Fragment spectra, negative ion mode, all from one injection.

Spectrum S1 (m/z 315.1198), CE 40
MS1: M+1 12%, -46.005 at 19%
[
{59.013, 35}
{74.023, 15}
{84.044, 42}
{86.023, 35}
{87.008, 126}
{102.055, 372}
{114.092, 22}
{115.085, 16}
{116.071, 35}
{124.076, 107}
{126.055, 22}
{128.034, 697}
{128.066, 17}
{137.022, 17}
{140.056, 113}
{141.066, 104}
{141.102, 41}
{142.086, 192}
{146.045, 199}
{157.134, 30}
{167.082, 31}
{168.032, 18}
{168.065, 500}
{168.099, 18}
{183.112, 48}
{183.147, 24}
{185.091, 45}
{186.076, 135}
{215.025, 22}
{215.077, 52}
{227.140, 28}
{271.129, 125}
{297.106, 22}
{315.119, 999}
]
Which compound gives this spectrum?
Composition C13H19N2O7-; not identified further. Likely class: Carboxylic acids and derivatives. Retention 2.8 min.
Assigned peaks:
  m/z 315.119 precursor
  m/z 271.129 C12H19N2O5- loss of CO2
  m/z 186.076 C8H12NO4- loss of C5H7NO3
  m/z 185.091 C8H13N2O3- loss of C5H6O4
  m/z 183.112 C9H15N2O2- loss of C4H4O5
  m/z 168.065 C8H10NO3- loss of C5H9NO4
  m/z 167.082 C8H11N2O2- loss of C5H8O5
  m/z 146.045 C5H8NO4- loss of C8H11NO3
  m/z 142.086 C7H12NO2- loss of C6H7NO5
  m/z 141.102 C7H13N2O- loss of C6H6O6
  m/z 141.066 C6H9N2O2- loss of C7H10O5
  m/z 140.056 C3H10NO5- loss of C10H9NO2
  m/z 128.034 C5H6NO3- loss of C8H13NO4
  m/z 124.076 C7H10NO- loss of C6H9NO6
  m/z 116.071 C5H10NO2- loss of C8H9NO5
  m/z 102.055 C4H8NO2-
  m/z 87.008 C3H3O3-
  m/z 86.023 C3H4NO2-
  m/z 84.044 C4H6NO-
  m/z 59.013 C2H3O2-

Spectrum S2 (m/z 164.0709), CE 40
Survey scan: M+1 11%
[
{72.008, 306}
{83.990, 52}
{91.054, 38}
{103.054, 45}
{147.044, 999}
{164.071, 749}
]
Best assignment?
Phenylalanine, NC(Cc1ccccc1)C(=O)O; C9H11NO2, [M-H]-. No standard was run. Likely class: Carboxylic acids and derivatives. Retention 2.8 min.
Ranked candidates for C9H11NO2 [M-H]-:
  Phenylalanine, NC(Cc1ccccc1)C(=O)O (97%)
  not listed (3%)
Assigned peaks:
  m/z 164.071 precursor
  m/z 147.044 C9H7O2- loss of NH3
  m/z 103.054 C8H7- loss of CH3NO2
  m/z 72.008 C2H2NO2- loss of C7H8

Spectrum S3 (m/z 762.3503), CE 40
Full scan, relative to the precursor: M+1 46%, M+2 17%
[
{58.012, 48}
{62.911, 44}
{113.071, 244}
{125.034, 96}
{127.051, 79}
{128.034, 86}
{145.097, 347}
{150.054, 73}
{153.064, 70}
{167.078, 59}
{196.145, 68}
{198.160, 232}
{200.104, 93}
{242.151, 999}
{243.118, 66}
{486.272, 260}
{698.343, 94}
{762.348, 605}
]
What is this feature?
Unassigned. Retention 2.8 min.

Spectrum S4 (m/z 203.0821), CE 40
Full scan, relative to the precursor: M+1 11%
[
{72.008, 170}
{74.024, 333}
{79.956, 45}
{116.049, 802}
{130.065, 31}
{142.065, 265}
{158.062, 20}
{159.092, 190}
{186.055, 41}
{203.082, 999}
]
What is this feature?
Neutral formula C11H12N2O2 ([M-H]-); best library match Tryptophan, SMILES NC(Cc1c[nH]c2ccccc12)C(=O)O. A positional isomer or stereoisomer could give the same spectrum. Class: Indoles and derivatives. Retention 2.8 min.
Assigned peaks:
  m/z 203.082 precursor
  m/z 186.055 C11H8NO2- loss of NH3
  m/z 159.092 C10H11N2- loss of CO2
  m/z 142.065 C10H8N- loss of CH3NO2
  m/z 130.065 C9H8N- from *Cc1c[nH]c2ccccc12
  m/z 116.049 C8H6N- from *c1c[nH]c2ccccc12
  m/z 74.024 C2H4NO2- glycinate
  m/z 72.008 C2H2NO2- loss of C9H9N

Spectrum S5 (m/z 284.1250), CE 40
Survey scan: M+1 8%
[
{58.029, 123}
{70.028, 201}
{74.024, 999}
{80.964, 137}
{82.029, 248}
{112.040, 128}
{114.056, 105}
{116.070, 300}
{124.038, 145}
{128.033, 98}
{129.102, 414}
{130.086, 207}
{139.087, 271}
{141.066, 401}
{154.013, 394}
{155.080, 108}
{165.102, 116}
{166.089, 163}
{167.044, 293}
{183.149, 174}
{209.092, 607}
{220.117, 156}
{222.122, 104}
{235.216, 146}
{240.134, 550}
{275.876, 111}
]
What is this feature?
Ion C12H18N3O5-, likely [M-H]- of C12H19N3O5; structure open. Retention 2.8 min.
Ranked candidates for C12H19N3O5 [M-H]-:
  CC(C)C(NC(=O)C1CCC(=O)N1)C(=O)NCC(=O)O (in silico) (20%)
  not listed (80%)
Assigned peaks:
  m/z 240.134 C11H18N3O3- loss of CO2
  m/z 222.122 C11H16N3O2- loss of CH2O3
  m/z 209.092 C10H13N2O3- loss of C2H5NO2
  m/z 167.044 C7H7N2O3- loss of C5H11NO2
  m/z 165.102 C9H13N2O- loss of C3H5NO4
  m/z 155.080 C7H11N2O2- loss of C5H7NO3
  m/z 154.013 C6H4NO4- loss of C6H14N2O
  m/z 141.066 C6H9N2O2- loss of C6H9NO3
  m/z 139.087 C7H11N2O- loss of C5H7NO4
  m/z 130.086 C6H12NO2- loss of C6H6N2O3
  m/z 129.102 C6H13N2O- loss of C6H5NO4
  m/z 128.033 C5H6NO3- loss of C7H12N2O2
  m/z 124.038 C6H6NO2- loss of C6H12N2O3
  m/z 116.070 C5H10NO2- loss of C7H8N2O3
  m/z 114.056 C5H8NO2- loss of C7H10N2O3
  m/z 112.040 C5H6NO2- loss of C7H12N2O3
  m/z 82.029 C4H4NO-
  m/z 74.024 C2H4NO2-
  m/z 70.028 C3H4NO-
  m/z 58.029 C2H4NO-

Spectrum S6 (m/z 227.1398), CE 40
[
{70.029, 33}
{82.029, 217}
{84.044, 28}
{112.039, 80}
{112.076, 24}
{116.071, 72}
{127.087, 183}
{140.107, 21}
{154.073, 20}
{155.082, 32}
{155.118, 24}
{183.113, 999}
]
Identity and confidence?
Composition C11H19N2O3-; not identified further. Retention 2.8 min.
Assigned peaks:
  m/z 183.113 C9H15N2O2- loss of C2H4O
  m/z 127.087 C6H11N2O- loss of C5H8O2
  m/z 116.071 C5H10NO2- loss of C6H9NO
  m/z 112.039 C5H6NO2- loss of C6H13NO
  m/z 82.029 C4H4NO- loss of C7H15NO2

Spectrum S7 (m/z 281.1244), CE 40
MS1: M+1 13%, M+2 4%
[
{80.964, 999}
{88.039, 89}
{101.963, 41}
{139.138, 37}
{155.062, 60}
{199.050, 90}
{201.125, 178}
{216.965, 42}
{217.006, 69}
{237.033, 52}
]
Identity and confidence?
No confident match or formula. Retention 2.8 min.

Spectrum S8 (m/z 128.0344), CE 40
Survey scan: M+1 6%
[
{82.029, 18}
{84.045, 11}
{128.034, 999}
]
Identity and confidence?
Composition C5H6NO3-; not identified further. Likely class: Carboxylic acids and derivatives. Retention 2.9 min.
Assigned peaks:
  m/z 128.034 precursor
  m/z 84.045 C4H6NO- loss of CO2
  m/z 82.029 C4H4NO- loss of CH2O2

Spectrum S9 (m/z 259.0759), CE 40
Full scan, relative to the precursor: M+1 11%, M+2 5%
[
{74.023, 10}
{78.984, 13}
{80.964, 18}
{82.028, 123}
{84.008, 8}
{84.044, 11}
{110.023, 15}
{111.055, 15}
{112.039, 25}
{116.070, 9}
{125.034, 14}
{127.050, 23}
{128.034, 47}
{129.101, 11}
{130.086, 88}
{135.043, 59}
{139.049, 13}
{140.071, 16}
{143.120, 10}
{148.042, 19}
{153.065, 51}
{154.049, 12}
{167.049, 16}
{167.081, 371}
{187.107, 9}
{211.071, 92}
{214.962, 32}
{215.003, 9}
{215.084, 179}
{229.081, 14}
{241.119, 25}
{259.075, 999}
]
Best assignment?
Composition C10H15N2O4S-; not identified further. Likely class: Carboxylic acids and derivatives. Retention 2.9 min.
Assigned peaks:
  m/z 259.075 precursor
  m/z 215.084 C9H15N2O2S- loss of CO2
  m/z 211.071 C9H11N2O4- loss of CH4S
  m/z 167.081 C8H11N2O2- loss of C2H4O2S
  m/z 167.049 C4H11N2O3S- loss of C6H4O
  m/z 153.065 C7H9N2O2- loss of C3H6O2S
  m/z 148.042 C5H10NO2S- loss of C5H5NO2
  m/z 140.071 C7H10NO2- loss of C3H5NO2S
  m/z 135.043 C8H7O2- loss of C2H8N2O2S
  m/z 130.086 C6H12NO2- loss of C4H3NO2S
  m/z 128.034 C5H6NO3- loss of C5H9NOS
  m/z 127.050 C5H7N2O2- loss of C5H8O2S
  m/z 112.039 C5H6NO2- loss of C5H9NO2S
  m/z 111.055 C5H7N2O- loss of C5H8O3S
  m/z 110.023 C5H4NO2- loss of C5H11NO2S
  m/z 82.028 C4H4NO- loss of C6H11NO3S
  m/z 80.964 HO3S- loss of C10H14N2O

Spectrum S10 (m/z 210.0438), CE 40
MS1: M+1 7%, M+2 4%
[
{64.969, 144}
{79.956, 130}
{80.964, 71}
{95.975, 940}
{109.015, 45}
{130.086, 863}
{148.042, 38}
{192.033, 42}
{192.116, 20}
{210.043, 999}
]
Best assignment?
Ion C6H12NO5S-, likely [M-H]- of C6H13NO5S; structure open. Retention 2.9 min.
Ranked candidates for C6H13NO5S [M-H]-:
  4-methyl-2-(sulfoamino)pentanoic acid, CC(C)CC(NS(=O)(=O)O)C(=O)O (30%)
  3-methyl-2-(sulfoamino)pentanoic acid, CCC(C)C(NS(=O)(=O)O)C(=O)O (21%)
  not listed (49%)
Assigned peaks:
  m/z 210.043 precursor
  m/z 192.033 C6H10NO4S- loss of H2O
  m/z 148.042 C5H10NO2S- loss of CH2O3
  m/z 130.086 C6H12NO2- loss of SO3
  m/z 80.964 HO3S- loss of C6H11NO2
  m/z 64.969 HO2S- loss of C6H11NO3

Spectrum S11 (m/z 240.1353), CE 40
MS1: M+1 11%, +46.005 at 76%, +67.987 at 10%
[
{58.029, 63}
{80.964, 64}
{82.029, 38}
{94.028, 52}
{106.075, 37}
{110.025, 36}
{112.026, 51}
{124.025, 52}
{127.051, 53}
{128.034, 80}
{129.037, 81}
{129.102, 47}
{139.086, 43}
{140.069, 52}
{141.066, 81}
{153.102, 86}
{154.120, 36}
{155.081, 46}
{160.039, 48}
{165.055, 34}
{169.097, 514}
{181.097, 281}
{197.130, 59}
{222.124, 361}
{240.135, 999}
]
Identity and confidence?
Composition C11H18N3O3-; not identified further. Likely class: Carboxylic acids and derivatives. Possibly formed in the source. Retention 2.9 min.
Assigned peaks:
  m/z 240.135 precursor
  m/z 222.124 C11H16N3O2- loss of H2O
  m/z 181.097 C9H13N2O2- loss of C2H5NO
  m/z 169.097 C8H13N2O2- loss of C3H5NO
  m/z 165.055 C9H9O3- loss of C2H9N3
  m/z 155.081 C7H11N2O2- loss of C4H7NO
  m/z 153.102 C8H13N2O- loss of C3H5NO2
  m/z 141.066 C6H9N2O2- loss of C5H9NO
  m/z 140.069 C7H10NO2- loss of C4H8N2O
  m/z 139.086 C7H11N2O- loss of C4H7NO2
  m/z 129.102 C6H13N2O- loss of C5H5NO2
  m/z 128.034 C5H6NO3- loss of C6H12N2
  m/z 127.051 C5H7N2O2- loss of C6H11NO
  m/z 110.025 C5H4NO2- loss of C6H14N2O
  m/z 94.028 C5H4NO- loss of C6H14N2O2
  m/z 82.029 C4H4NO- loss of C7H14N2O2
  m/z 58.029 C2H4NO- loss of C9H14N2O2

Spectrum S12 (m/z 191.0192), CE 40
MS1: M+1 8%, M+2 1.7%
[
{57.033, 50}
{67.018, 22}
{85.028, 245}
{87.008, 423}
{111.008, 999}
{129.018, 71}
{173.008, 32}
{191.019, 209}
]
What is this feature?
Neutral formula C6H8O7 ([M-H]-); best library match Citric acid, SMILES O=C(O)CC(O)(CC(=O)O)C(=O)O. Regioisomers cannot be ruled out by MS2. Class: Organic acids and derivatives / Carboxylic acids and derivatives. Retention 2.9 min.
Assigned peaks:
  m/z 191.019 precursor
  m/z 173.008 C6H5O6- loss of H2O
  m/z 129.018 C5H5O4- loss of CH2O3
  m/z 111.008 C5H3O3- loss of CH4O4
  m/z 87.008 C3H3O3- loss of C3H4O4
  m/z 85.028 C4H5O2- loss of C2H2O5
  m/z 57.033 C3H5O- loss of C3H2O6

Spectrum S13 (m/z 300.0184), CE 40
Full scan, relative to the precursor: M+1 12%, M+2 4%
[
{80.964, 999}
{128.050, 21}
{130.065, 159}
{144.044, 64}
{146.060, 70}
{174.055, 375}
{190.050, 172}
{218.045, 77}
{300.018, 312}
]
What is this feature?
Ion C11H10NO7S-, likely [M-H]- of C11H11NO7S; structure open. Retention 2.9 min.
Assigned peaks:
  m/z 300.018 precursor
  m/z 218.045 C11H8NO4- loss of H2O3S
  m/z 190.050 C10H8NO3- loss of CH2O4S
  m/z 174.055 C10H8NO2- loss of CH2O5S
  m/z 146.060 C9H8NO- loss of C2H2O6S
  m/z 144.044 C9H6NO- loss of C2H4O6S
  m/z 130.065 C9H8N- loss of C2H2O7S
  m/z 80.964 HO3S-

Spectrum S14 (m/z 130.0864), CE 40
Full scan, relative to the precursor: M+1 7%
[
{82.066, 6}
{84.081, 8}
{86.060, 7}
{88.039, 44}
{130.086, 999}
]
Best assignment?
Composition C6H12NO2-; not identified further. Likely class: Carboxylic acids and derivatives. Possibly formed in the source. Retention 2.9 min.
Assigned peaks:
  m/z 130.086 precursor
  m/z 88.039 C3H6NO2- loss of C3H6
  m/z 86.060 C4H8NO- loss of C2H4O
  m/z 84.081 C5H10N- loss of CH2O2
  m/z 82.066 C5H8N- loss of CH4O2

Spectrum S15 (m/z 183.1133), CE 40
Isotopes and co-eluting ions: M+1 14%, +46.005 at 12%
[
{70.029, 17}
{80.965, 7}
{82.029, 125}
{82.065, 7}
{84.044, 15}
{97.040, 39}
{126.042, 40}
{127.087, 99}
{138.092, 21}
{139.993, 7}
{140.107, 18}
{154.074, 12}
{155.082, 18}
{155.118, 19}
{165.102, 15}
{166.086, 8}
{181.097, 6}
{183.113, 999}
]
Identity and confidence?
Composition C9H15N2O2-; not identified further. Likely class: Carboxylic acids and derivatives. Possibly formed in the source. Retention 2.9 min.
Assigned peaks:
  m/z 183.113 precursor
  m/z 166.086 C9H12NO2- loss of NH3
  m/z 165.102 C9H13N2O- loss of H2O
  m/z 155.118 C8H15N2O- loss of CO
  m/z 155.082 C7H11N2O2- loss of C2H4
  m/z 140.107 C8H14NO- loss of HNCO
  m/z 138.092 C8H12NO- loss of CH3NO
  m/z 127.087 C6H11N2O- loss of C3H4O
  m/z 97.040 C4H5N2O- loss of C5H10O
  m/z 84.044 C4H6NO- loss of C5H9NO
  m/z 82.065 C5H8N- loss of C4H7NO2
  m/z 82.029 C4H4NO- loss of C5H11NO
  m/z 70.029 C3H4NO- loss of C6H11NO

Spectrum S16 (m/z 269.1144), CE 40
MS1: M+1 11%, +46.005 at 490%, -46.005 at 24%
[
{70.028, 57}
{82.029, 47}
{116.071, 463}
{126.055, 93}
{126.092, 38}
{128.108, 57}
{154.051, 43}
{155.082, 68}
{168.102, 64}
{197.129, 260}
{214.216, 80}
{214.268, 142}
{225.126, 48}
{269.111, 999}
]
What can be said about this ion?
Composition C12H17N2O5-; not identified further. Likely class: Carboxylic acids and derivatives. Retention 2.9 min.
Assigned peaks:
  m/z 269.111 precursor
  m/z 197.129 C10H17N2O2- loss of C2O3
  m/z 168.102 C9H14NO2- loss of C3H3NO3
  m/z 155.082 C7H11N2O2- loss of C5H6O3
  m/z 154.051 C7H8NO3- loss of C5H9NO2
  m/z 128.108 C7H14NO- loss of C5H3NO4
  m/z 126.092 C7H12NO- loss of C5H5NO4
  m/z 126.055 C6H8NO2- loss of C6H9NO3
  m/z 116.071 C5H10NO2- loss of C7H7NO3
  m/z 82.029 C4H4NO- loss of C8H13NO4
  m/z 70.028 C3H4NO- loss of C9H13NO4

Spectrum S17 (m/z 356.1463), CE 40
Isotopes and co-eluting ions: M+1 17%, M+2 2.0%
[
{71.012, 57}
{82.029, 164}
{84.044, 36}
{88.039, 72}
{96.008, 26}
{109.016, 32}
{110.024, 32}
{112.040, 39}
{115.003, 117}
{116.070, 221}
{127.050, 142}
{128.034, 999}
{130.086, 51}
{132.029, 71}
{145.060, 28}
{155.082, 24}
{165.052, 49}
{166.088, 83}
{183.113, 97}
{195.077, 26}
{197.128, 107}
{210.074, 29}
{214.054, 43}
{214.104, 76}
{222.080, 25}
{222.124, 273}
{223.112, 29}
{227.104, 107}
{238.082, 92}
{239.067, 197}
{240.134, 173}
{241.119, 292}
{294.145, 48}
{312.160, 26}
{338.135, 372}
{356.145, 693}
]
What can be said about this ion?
Ion C15H22N3O7-, likely [M-H]- of C15H23N3O7; structure open. Retention 2.9 min.
Assigned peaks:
  m/z 356.145 precursor
  m/z 338.135 C15H20N3O6- loss of H2O
  m/z 294.145 C14H20N3O4- loss of CH2O3
  m/z 240.134 C11H18N3O3- loss of C4H4O4
  m/z 239.067 C10H11N2O5- loss of C5H11NO2
  m/z 238.082 C10H12N3O4- loss of C5H10O3
  m/z 222.124 C11H16N3O2- loss of C4H6O5
  m/z 214.104 C5H16N3O6- loss of C10H6O
  m/z 197.128 C10H17N2O2- loss of C5H5NO5
  m/z 183.113 C9H15N2O2- loss of C6H7NO5
  m/z 132.029 C4H6NO4-
  m/z 130.086 C6H12NO2-
  m/z 128.034 C5H6NO3-
  m/z 127.050 C5H7N2O2-
  m/z 116.070 C5H10NO2-
  m/z 115.003 C4H3O4-
  m/z 88.039 C3H6NO2-
  m/z 82.029 C4H4NO-
  m/z 71.012 C3H3O2-

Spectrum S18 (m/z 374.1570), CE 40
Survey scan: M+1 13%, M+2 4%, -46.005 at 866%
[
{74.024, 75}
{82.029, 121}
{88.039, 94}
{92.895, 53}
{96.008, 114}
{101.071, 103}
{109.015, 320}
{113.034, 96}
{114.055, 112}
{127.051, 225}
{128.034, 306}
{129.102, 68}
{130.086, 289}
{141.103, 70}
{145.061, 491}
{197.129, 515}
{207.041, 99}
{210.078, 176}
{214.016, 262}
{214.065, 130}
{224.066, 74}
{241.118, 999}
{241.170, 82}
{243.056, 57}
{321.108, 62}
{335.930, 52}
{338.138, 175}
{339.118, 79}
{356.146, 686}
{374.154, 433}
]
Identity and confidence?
Composition C15H24N3O8-; not identified further. Likely class: Polypeptides. Retention 2.9 min.
Assigned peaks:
  m/z 374.154 precursor
  m/z 356.146 C15H22N3O7- loss of H2O
  m/z 339.118 C15H19N2O7- loss of H2O + NH3
  m/z 321.108 C15H17N2O6- loss of 2 H2O + NH3
  m/z 241.118 C11H17N2O4- loss of C4H7NO4
  m/z 224.066 C9H10N3O4- loss of C6H14O4
  m/z 214.065 C4H12N3O7- loss of C11H12O
  m/z 197.129 C10H17N2O2- loss of C5H7NO6
  m/z 145.061 C5H9N2O3-
  m/z 141.103 C7H13N2O-
  m/z 130.086 C6H12NO2-
  m/z 129.102 C6H13N2O-
  m/z 128.034 C5H6NO3-
  m/z 127.051 C5H7N2O2-
  m/z 114.055 C5H8NO2-
  m/z 113.034 C4H5N2O2-
  m/z 101.071 C4H9N2O-
  m/z 96.008 C4H2NO2-
  m/z 88.039 C3H6NO2-
  m/z 82.029 C4H4NO-
  m/z 74.024 C2H4NO2-
